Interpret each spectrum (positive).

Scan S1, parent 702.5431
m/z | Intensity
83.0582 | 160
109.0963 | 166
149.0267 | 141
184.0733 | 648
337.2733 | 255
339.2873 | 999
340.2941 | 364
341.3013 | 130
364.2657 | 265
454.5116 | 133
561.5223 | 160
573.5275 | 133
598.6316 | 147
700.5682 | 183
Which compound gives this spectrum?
Best ion formula, uncertain: C39H77NO7P+. Likely class: Glycerophospholipids. Estimated probability 0.82. Elutes at 11.9 min.
Peak formulas, by exact mass: 561.5223 = C37H69O3+ (C2H8NO4P lost); 339.2873 = C21H39O3+; 337.2733 = C21H37O3+

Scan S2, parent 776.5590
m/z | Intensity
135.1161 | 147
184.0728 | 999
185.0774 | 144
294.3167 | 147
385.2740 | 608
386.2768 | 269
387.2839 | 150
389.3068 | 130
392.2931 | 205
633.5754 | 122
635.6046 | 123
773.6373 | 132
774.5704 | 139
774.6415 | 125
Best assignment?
Composition C45H79NO7P+; not identified further. Likely class: Glycerophospholipids. Estimated probability 0.98. Elutes at 12.2 min.
Peak formulas, by exact mass: 385.2740 = C25H37O3+; 294.3167 = C20H40N+; 135.1161 = C10H15+

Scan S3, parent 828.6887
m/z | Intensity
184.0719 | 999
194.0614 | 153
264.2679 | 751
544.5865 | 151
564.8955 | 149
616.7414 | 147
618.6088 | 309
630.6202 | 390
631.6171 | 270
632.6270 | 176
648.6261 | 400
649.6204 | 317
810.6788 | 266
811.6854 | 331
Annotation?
ether phosphatidylcholine; PC O-40:2; C48H94NO7P; [M+H]+. Elutes at 11.5 min.
Peak formulas, by exact mass: 648.6261 = C42H82NO3+ (C6H13O4P lost); 630.6202 = C42H80NO2+ (C6H15O5P lost); 264.2679 = C18H34N+

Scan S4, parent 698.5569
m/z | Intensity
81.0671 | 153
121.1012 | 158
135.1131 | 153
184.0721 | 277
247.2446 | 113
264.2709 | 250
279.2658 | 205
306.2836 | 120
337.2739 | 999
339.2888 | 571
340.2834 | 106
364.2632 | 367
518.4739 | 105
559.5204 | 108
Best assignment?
Composition C40H76NO8+; not identified further. Estimated probability 0.91. Elutes at 11.0 min.
Peak formulas, by exact mass: 364.2632 = C25H34NO+; 340.2834 = C20H38NO3+; 339.2888 = C21H39O3+; 337.2739 = C21H37O3+; 121.1012 = C9H13+

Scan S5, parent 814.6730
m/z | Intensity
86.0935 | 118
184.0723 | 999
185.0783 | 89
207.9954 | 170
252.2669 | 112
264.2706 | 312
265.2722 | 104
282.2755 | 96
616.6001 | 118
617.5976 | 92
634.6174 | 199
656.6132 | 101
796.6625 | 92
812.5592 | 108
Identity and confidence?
Formula only (level 4): ion C47H93NO7P+; adduct uncertain. Elutes at 12.0 min.
Peak formulas, by exact mass: 656.6132 = C40H83NO3P+ (C7H10O4 lost); 616.6001 = C41H78NO2+ (C6H15O5P lost); 252.2669 = C17H34N+

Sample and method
Study organism: Pseudomonas aeruginosa group
MS platform: maXis
Health: cystic fibrosis
Setting: pH 7.5
Material: sputum culture in artificial CF medium
Dataset: WinCF pH Experiments
Keywords: cystic fibrosis
